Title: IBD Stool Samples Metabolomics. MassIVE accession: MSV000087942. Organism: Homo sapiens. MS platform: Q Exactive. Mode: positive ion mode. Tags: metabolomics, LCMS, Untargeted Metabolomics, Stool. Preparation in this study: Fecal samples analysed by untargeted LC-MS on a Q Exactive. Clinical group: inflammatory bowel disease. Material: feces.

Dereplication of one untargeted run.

{"SpectrumId": 1, "ParentMz": 205.0975, "ChargeState": "1+", "RetentionTimeS": 59, "mass": [118.0653, 132.0811, 144.0811, 146.0603, 147.0636, 159.0918, 170.0602, 188.0710, 189.0744], "rel": [69, 47, 121, 776, 79, 83, 39, 999, 132], "assignment": ["C8H8N+", "C9H10N+", "C10H10N+", "C9H8NO+", "", "C10H11N2+", "C11H8NO+", "C11H10NO2+", ""]}
Annotation: Tryptophan, C11H12N2O2, [M+H]+, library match (level 2). SMILES c12ccccc1c(CC(N)C(=O)O)c[nH]2 Could also be O=C(O)CNCc1c[nH]c2ccccc12.

{"SpectrumId": 2, "ParentMz": 102.1279, "ChargeState": "1+", "RetentionTimeS": 73, "mass": [55.0548, 56.9653, 57.0704, 58.0656, 59.0609, 60.0449, 60.0561, 61.0401, 69.0703, 70.0130, 72.0812, 74.0604, 74.0967, 78.9973, 79.0181, 80.0346, 84.0446, 84.9599, 85.0286, 86.0350, 86.0966, 88.0233, 97.0078, 102.1279], "rel": [22, 171, 65, 71, 17, 90, 69, 18, 32, 20, 16, 27, 126, 22, 87, 17, 18, 98, 30, 21, 508, 53, 87, 999], "assignment": ["C4H7+", "", "C4H9+", "C3H8N+", "", "", "", "", "", "", "", "", "C4H12N+", "", "", "", "", "", "", "", "C5H12N+", "", "", "C6H16N+ (precursor)"]}
Annotation: Likely formula C6H15N ([M+H]+, ion C6H16N+). Likely class: Organonitrogen compounds. (p = 0.95).
Ranked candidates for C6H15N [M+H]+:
Triethylamine, CCN(CC)CC, p=0.41
N,N-dimethylbutylamine, CCCCN(C)C, p=0.06
hexylamine, CCCCCCN, p=0.04
something else, p=0.49

{"SpectrumId": 3, "ParentMz": 322.1864, "ChargeState": "1+", "RetentionTimeS": 73, "mass": [55.0560, 70.0655, 72.0809, 83.0858, 91.8893, 97.0286, 97.1013, 112.8450, 140.0227, 142.1231, 154.1229, 155.1259, 160.1332, 184.1334, 200.8755, 220.1330, 238.1438, 250.1442, 268.1545, 286.1652, 287.1677, 297.3382, 304.1758, 305.1788, 322.1862], "rel": [37, 58, 36, 44, 46, 65, 50, 32, 34, 135, 442, 71, 50, 55, 35, 61, 115, 137, 103, 226, 38, 36, 999, 147, 304], "assignment": ["", "C4H8N+", "", "C6H11+", "", "C5H5O2+", "C7H13+", "", "", "C8H16NO+", "C9H16NO+", "", "C8H18NO2+", "C10H18NO2+", "", "C13H18NO2+", "C13H20NO3+", "C14H20NO3+", "C14H22NO4+", "C14H24NO5+", "", "", "C14H26NO6+", "", "C14H28NO7+ (precursor)"]}
Annotation: Likely formula C14H27NO7 ([M+H]+, ion C14H28NO7+). (p = 0.97)

{"SpectrumId": 4, "ParentMz": 292.1761, "ChargeState": "1+", "RetentionTimeS": 79, "mass": [62.9940, 76.0657, 83.0858, 84.0809, 93.9717, 97.0286, 110.1380, 120.0811, 122.9171, 123.8779, 142.1231, 143.1073, 150.1709, 154.1229, 157.1460, 160.1338, 163.7965, 203.9588, 204.8898, 238.1438, 241.1129, 256.1546, 274.1652, 275.1676, 292.1756], "rel": [60, 72, 83, 61, 64, 171, 62, 101, 64, 60, 339, 81, 87, 274, 67, 87, 73, 77, 69, 220, 66, 243, 999, 133, 368], "assignment": ["", "", "C6H11+", "C5H10N+", "", "C5H5O2+", "", "C8H10N+", "", "", "C8H16NO+", "C8H15O2+", "", "C9H16NO+", "", "C8H18NO2+", "", "", "", "C13H20NO3+", "", "C13H22NO4+", "C13H24NO5+", "", "C13H26NO6+ (precursor)"]}
Annotation: Likely formula C13H25NO6 ([M+H]+, ion C13H26NO6+). (p = 0.93)

{"SpectrumId": 5, "ParentMz": 188.0711, "ChargeState": "1+", "RetentionTimeS": 80, "mass": [69.0703, 70.0655, 72.0811, 72.9408, 79.9134, 81.0702, 84.0446, 86.0965, 99.0442, 100.0758, 109.0652, 111.0443, 116.1072, 116.9519, 118.0088, 118.0652, 118.9677, 119.9755, 126.0554, 144.0812, 146.0603, 147.0636, 163.9412, 166.9437, 170.1179, 171.0654, 188.0712], "rel": [48, 177, 90, 45, 44, 101, 98, 69, 69, 56, 84, 127, 56, 56, 48, 133, 76, 109, 66, 180, 999, 84, 67, 74, 96, 68, 418], "assignment": ["", "", "", "", "", "", "C4H6NO+", "", "C5H7O2+", "", "", "C6H7O2+", "", "", "", "C8H8N+", "", "", "", "C10H10N+", "C9H8NO+", "", "", "", "", "", "C11H10NO2+ (precursor)"]}
Annotation: Composition C11H10NO2+; not identified further. (p = 0.97)

{"SpectrumId": 6, "ParentMz": 137.0715, "ChargeState": "1+", "RetentionTimeS": 82, "mass": [55.9349, 67.0546, 80.0498, 81.0701, 82.0653, 83.0493, 91.0543, 91.8902, 92.0576, 93.0700, 94.0653, 95.0605, 95.0857, 96.0445, 96.0810, 109.0651, 109.0762, 110.0602, 110.0967, 111.0557, 111.9687, 113.9639, 115.8508, 120.0447, 121.0651, 126.0293, 128.9512, 137.0714], "rel": [62, 44, 20, 53, 40, 23, 152, 30, 34, 47, 46, 361, 27, 173, 22, 27, 54, 152, 61, 34, 30, 59, 22, 91, 268, 20, 189, 999], "assignment": ["", "C5H7+", "C5H6N+", "C6H9+", "C5H8N+", "C5H7O+", "", "", "", "", "C6H8N+", "C5H7N2+", "", "C5H6NO+", "", "", "C6H9N2+", "C6H8NO+", "", "C5H7N2O+", "", "", "", "C7H6NO+", "", "", "", "C7H9N2O+ (precursor)"]}
Annotation: Composition C7H9N2O+; not identified further. (p = 0.91)

{"SpectrumId": 7, "ParentMz": 102.1280, "ChargeState": "1+", "RetentionTimeS": 84, "mass": [55.0548, 56.0500, 56.9653, 57.0704, 58.0657, 60.0449, 60.0561, 61.0401, 69.0703, 70.0130, 72.0812, 74.0603, 74.0968, 78.9973, 79.0182, 80.0346, 84.0445, 84.9599, 85.0286, 86.0966, 88.0233, 97.0077, 102.1279], "rel": [24, 18, 200, 79, 88, 93, 88, 19, 29, 36, 19, 29, 144, 26, 101, 16, 19, 94, 29, 483, 64, 103, 999], "assignment": ["C4H7+", "", "", "C4H9+", "C3H8N+", "", "", "", "", "", "C4H10N+", "", "C4H12N+", "", "", "", "", "", "", "C5H12N+", "", "", "C6H16N+ (precursor)"]}
Annotation: Likely formula C6H15N ([M+H]+, ion C6H16N+). Likely class: Organonitrogen compounds. (p = 0.95).
Ranked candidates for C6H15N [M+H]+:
Triethylamine, CCN(CC)CC, p=0.41
N,N-dimethylbutylamine, CCCCN(C)C, p=0.06
hexylamine, CCCCCCN, p=0.04
something else, p=0.49

{"SpectrumId": 8, "ParentMz": 401.2401, "ChargeState": "1+", "RetentionTimeS": 85, "mass": [54.9452, 70.0655, 86.0965, 90.8703, 111.0443, 118.8610, 129.0549, 140.0307, 153.0859, 187.1084, 187.1446, 188.1115, 201.1131, 220.8673, 231.0969], "rel": [45, 497, 82, 45, 108, 48, 88, 48, 55, 999, 227, 61, 92, 49, 65], "assignment": ["", "C4H8N+", "C5H12N+", "", "C6H7O2+", "", "C6H9O3+", "", "", "C8H15N2O3+", "C9H19N2O2+", "", "", "", ""]}
Annotation: Likely formula C18H32N4O6 ([M+H]+, ion C18H33N4O6+). Likely class: Polypeptides. (p = 0.96).
Ranked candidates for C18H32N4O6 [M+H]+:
CCC(C)C(NC(=O)C(N)C(C)O)C(=O)N1CCCC1C(=O)NC(C)C(=O)O (in silico), p=0.08
CC(C)CC(NC(=O)C(N)C(C)O)C(=O)N1CCCC1C(=O)NC(C)C(=O)O (in silico), p=0.06
something else, p=0.86

{"SpectrumId": 9, "ParentMz": 145.1703, "ChargeState": "1+", "RetentionTimeS": 87, "mass": [55.0547, 58.0657, 71.0495, 72.0811, 84.0809, 84.9599, 85.0286, 86.0966, 87.0442, 97.0078, 99.0440, 100.0758, 100.1122, 101.1157, 102.9705, 103.9558, 112.1122, 115.1187, 118.0352, 118.9676, 121.9664, 122.0195, 123.9647, 128.0196, 128.1075, 128.1439, 129.1390, 145.1702], "rel": [51, 53, 45, 384, 64, 135, 68, 203, 46, 55, 142, 129, 999, 75, 39, 49, 87, 39, 66, 61, 248, 683, 48, 61, 106, 41, 40, 47], "assignment": ["C4H7+", "C3H8N+", "", "C4H10N+", "", "", "", "C5H12N+", "", "", "", "", "C6H14N+", "", "", "", "", "", "", "", "", "", "", "", "", "C8H18N+", "", "C8H21N2+ (precursor)"]}
Annotation: Likely formula C8H20N2 ([M+H]+, ion C8H21N2+). Likely class: Organonitrogen compounds. (p = 0.92)

{"SpectrumId": 10, "ParentMz": 137.0715, "ChargeState": "1+", "RetentionTimeS": 93, "mass": [55.9350, 67.0547, 72.9375, 81.0702, 82.0653, 88.9684, 91.0544, 92.0576, 93.0702, 94.0653, 95.0604, 95.0857, 96.0444, 97.0286, 109.0651, 110.0603, 110.0967, 111.0555, 113.9640, 114.9714, 120.0447, 121.0650, 128.9512, 137.0714], "rel": [67, 45, 36, 57, 46, 27, 168, 31, 55, 33, 330, 63, 127, 22, 28, 134, 44, 59, 45, 35, 66, 186, 117, 999], "assignment": ["", "C5H7+", "", "C6H9+", "C5H8N+", "", "", "", "", "C6H8N+", "C5H7N2+", "", "C5H6NO+", "", "", "C6H8NO+", "", "C5H7N2O+", "", "", "C7H6NO+", "", "", "C7H9N2O+ (precursor)"]}
Annotation: Composition C7H9N2O+; not identified further. (p = 0.91)

{"SpectrumId": 11, "ParentMz": 284.1858, "ChargeState": "1+", "RetentionTimeS": 97, "mass": [56.0500, 68.0428, 69.9586, 70.0654, 72.0812, 73.0288, 74.0604, 76.8949, 77.9154, 77.9946, 86.0966, 89.0599, 98.0967, 113.1216, 116.1073, 120.0549, 125.0238, 126.0552, 129.0514, 133.0865, 163.0755, 198.0569, 216.0191, 246.8027, 257.2365, 284.1859], "rel": [45, 46, 44, 96, 138, 55, 230, 49, 48, 41, 127, 121, 79, 46, 323, 48, 288, 59, 54, 57, 46, 47, 56, 46, 56, 999], "assignment": ["C3H6N+", "", "", "C4H8N+", "C4H10N+", "C3H5O2+", "C3H8NO+", "", "", "", "C5H12N+", "", "C6H12N+", "", "C6H14NO+", "", "C6H5O3+", "C6H8NO2+", "", "", "", "", "", "", "", "C15H26NO4+ (precursor)"]}
Annotation: Composition C15H26NO4+; not identified further. (p = 0.96)

{"SpectrumId": 12, "ParentMz": 132.1023, "ChargeState": "1+", "RetentionTimeS": 101, "mass": [69.0702, 72.9374, 86.0966, 87.0999, 90.9478, 113.9640, 114.0917, 122.0194, 132.1022], "rel": [46, 149, 999, 55, 70, 131, 37, 37, 34], "assignment": ["C5H9+", "", "C5H12N+", "", "", "", "", "", "C6H14NO2+ (precursor)"]}
Annotation: Likely formula C6H13NO2 ([M+H]+, ion C6H14NO2+). (p = 0.99).
Ranked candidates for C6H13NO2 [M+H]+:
Leucine, CC(C)CC(N)C(=O)O, p=0.29
Isoleucine, CCC(C)C(N)C(=O)O, p=0.12
Norleucine, CCCCC(N)C(=O)O, p=0.05
something else, p=0.54

{"SpectrumId": 13, "ParentMz": 137.0715, "ChargeState": "1+", "RetentionTimeS": 103, "mass": [55.9349, 67.0546, 72.9374, 79.0544, 80.0497, 81.0701, 82.0653, 88.9687, 90.9477, 91.0543, 92.0575, 93.0700, 94.0652, 95.0604, 95.0857, 96.0445, 109.0651, 110.0604, 110.0967, 111.0555, 113.9639, 114.9716, 120.0448, 121.0651, 123.0681, 128.9510, 131.0927, 137.0714], "rel": [69, 55, 53, 30, 42, 87, 64, 32, 32, 240, 25, 28, 45, 379, 42, 166, 49, 130, 74, 52, 72, 46, 83, 200, 36, 119, 22, 999], "assignment": ["", "C5H7+", "", "C6H7+", "C5H6N+", "C6H9+", "C5H8N+", "", "", "", "", "", "C6H8N+", "C5H7N2+", "", "C5H6NO+", "", "C6H8NO+", "", "C5H7N2O+", "", "", "C7H6NO+", "", "", "", "", "C7H9N2O+ (precursor)"]}
Annotation: Composition C7H9N2O+; not identified further. (p = 0.91)

{"SpectrumId": 14, "ParentMz": 288.1924, "ChargeState": "1+", "RetentionTimeS": 112, "mass": [55.0618, 55.9926, 66.9206, 70.0656, 72.0811, 75.0556, 76.0531, 76.0844, 84.0809, 86.0965, 90.9768, 107.0493, 117.0589, 118.0864, 143.1183, 162.9843, 171.1129, 180.9949, 194.9745, 208.8834, 212.9853, 220.9339, 223.8276, 248.9005, 264.8736], "rel": [37, 42, 41, 49, 124, 115, 45, 44, 46, 292, 138, 204, 43, 76, 999, 126, 98, 78, 122, 105, 85, 85, 50, 72, 120], "assignment": ["", "", "", "C4H8N+", "C4H10N+", "C2H7N2O+", "", "", "C5H10N+", "C5H12N+", "", "C7H7O+", "", "C5H12NO2+", "C7H15N2O+", "", "C8H15N2O2+", "", "", "", "", "", "", "", ""]}
Annotation: Likely formula C13H25N3O4 ([M+H]+, ion C13H26N3O4+). (p = 0.94).
Ranked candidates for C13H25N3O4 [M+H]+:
Gly-Ile-Val, CCC(C)C(NC(=O)CN)C(=O)NC(C(=O)O)C(C)C, p=0.21
Gly-Leu-Val, CC(C)CC(NC(=O)CN)C(=O)NC(C(=O)O)C(C)C, p=0.10
something else, p=0.69

{"SpectrumId": 15, "ParentMz": 231.1706, "ChargeState": "1+", "RetentionTimeS": 119, "mass": [55.0549, 72.0811, 73.0845, 86.0965, 132.1024, 151.0395, 171.1497, 192.9107, 203.0916, 208.9554, 231.1707], "rel": [39, 999, 45, 155, 377, 43, 55, 34, 35, 48, 61], "assignment": ["", "C4H10N+", "", "C5H12N+", "C6H14NO2+", "", "C9H19N2O+", "", "", "", "C11H23N2O3+ (precursor)"]}
Annotation: Likely formula C11H22N2O3 ([M+H]+, ion C11H23N2O3+). Likely class: Carboxylic acids and derivatives. (p = 0.96).
Ranked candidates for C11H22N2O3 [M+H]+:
Valylleucine, CC(C)CC(NC(=O)C(N)C(C)C)C(=O)O, p=0.08
ValylIsoleucine, CCC(C)C(NC(=O)C(N)C(C)C)C(=O)O, p=0.05
something else, p=0.87

{"SpectrumId": 16, "ParentMz": 174.1130, "ChargeState": "1+", "RetentionTimeS": 120, "mass": [57.0340, 72.0811, 73.0845, 118.0865, 125.0030, 128.1074], "rel": [100, 999, 41, 337, 37, 186], "assignment": ["C3H5O+", "C4H10N+", "", "C5H12NO2+", "", "C7H14NO+"]}
Annotation: Likely formula C8H15NO3 ([M+H]+, ion C8H16NO3+). (p = 0.99).
Ranked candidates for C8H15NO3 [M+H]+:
3-methyl-2-(propanoylamino)butanoic acid, CCC(=O)NC(C(=O)O)C(C)C, p=0.31
2-(propanoylamino)pentanoic acid, CCCC(NC(=O)CC)C(=O)O, p=0.08
something else, p=0.61

{"SpectrumId": 17, "ParentMz": 137.0715, "ChargeState": "1+", "RetentionTimeS": 129, "mass": [55.9349, 70.9581, 72.9374, 79.0545, 81.0701, 82.0654, 86.0326, 88.9687, 91.0543, 93.0701, 95.0492, 95.0605, 95.0857, 96.0445, 96.0637, 109.0649, 109.0763, 110.0603, 110.0965, 113.9640, 114.9717, 119.0494, 120.0446, 120.0811, 121.0651, 123.0679, 128.9511, 137.0714], "rel": [93, 27, 49, 43, 63, 46, 20, 43, 267, 40, 50, 398, 56, 165, 34, 25, 40, 104, 38, 82, 24, 30, 68, 33, 127, 42, 130, 999], "assignment": ["", "", "", "C6H7+", "C6H9+", "C5H8N+", "", "", "", "", "C6H7O+", "C5H7N2+", "", "C5H6NO+", "", "", "C6H9N2+", "C6H8NO+", "", "", "", "", "C7H6NO+", "", "", "", "", "C7H9N2O+ (precursor)"]}
Annotation: Composition C7H9N2O+; not identified further. (p = 0.91)

{"SpectrumId": 18, "ParentMz": 145.1704, "ChargeState": "1+", "RetentionTimeS": 131, "mass": [55.0548, 62.9295, 71.0495, 72.0447, 72.0811, 84.0810, 84.9599, 85.0286, 86.0966, 99.0442, 100.0758, 100.1122, 101.0599, 101.1156, 103.9557, 115.1187, 118.0654, 118.9676, 121.9664, 122.0195, 123.9648, 128.0195, 128.0709, 128.1073, 128.1437], "rel": [47, 31, 32, 43, 185, 45, 120, 41, 168, 68, 70, 999, 36, 135, 71, 54, 35, 66, 209, 514, 81, 49, 31, 68, 37], "assignment": ["C4H7+", "", "", "", "C4H10N+", "", "", "", "C5H12N+", "", "", "C6H14N+", "", "", "", "", "", "", "", "", "", "", "", "", ""]}
Annotation: Likely formula C8H20N2 ([M+H]+, ion C8H21N2+). (p = 0.92)

{"SpectrumId": 19, "ParentMz": 231.1132, "ChargeState": "1+", "RetentionTimeS": 140, "mass": [72.0811, 74.0240, 86.0965, 130.0656, 142.1233, 144.0811, 146.0604, 154.0654, 158.0966, 159.0999, 168.0811, 188.0711, 189.0743, 196.1338, 214.0867, 215.0901, 231.1130], "rel": [47, 60, 41, 150, 36, 75, 111, 60, 999, 102, 180, 268, 37, 43, 298, 50, 148], "assignment": ["", "C2H4NO2+", "", "C9H8N+ indolylmethyl (quinolinium)", "", "C10H10N+", "C9H8NO+", "C11H8N+", "C11H12N+", "", "C12H10N+", "C11H10NO2+", "", "", "C13H12NO2+", "", "C13H15N2O2+ (precursor)"]}
Annotation: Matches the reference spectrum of Tetrahydroharman-3-carboxylic acid. Formula C13H14N2O2, ion [M+H]+, structure CC1NC(C(=O)O)Cc2c1[nH]c1ccccc21.

{"SpectrumId": 20, "ParentMz": 329.1348, "ChargeState": "1+", "RetentionTimeS": 147, "mass": [57.0704, 72.0811, 85.0285, 85.0649, 86.0966, 100.0394, 112.0508, 120.0447, 125.0350, 139.0506, 148.0397, 151.0505, 153.0662, 155.0453, 157.0863, 163.0504, 166.0502, 167.0454, 171.1495, 179.0455, 180.0488, 181.0611, 191.0456, 192.0492, 209.0561, 210.0600, 227.0664, 311.1237], "rel": [747, 69, 40, 275, 66, 39, 470, 61, 499, 195, 85, 123, 45, 405, 41, 147, 64, 164, 54, 999, 92, 38, 845, 88, 683, 69, 107, 80], "assignment": ["C4H9+", "C4H10N+", "C4H5O2+", "C5H9O+", "C5H12N+", "", "", "C7H6NO+", "C5H5N2O2+", "C6H7N2O2+", "C8H6NO2+", "C7H7N2O2+", "C7H9N2O2+", "C6H7N2O3+", "C8H13O3+", "C8H7N2O2+", "C8H8NO3+", "C7H7N2O3+", "", "C8H7N2O3+", "", "", "", "", "C9H9N2O4+", "", "C9H11N2O5+", "C14H19N2O6+"]}
Annotation: Likely formula C14H20N2O7 ([M+H]+, ion C14H21N2O7+). (p = 0.97)
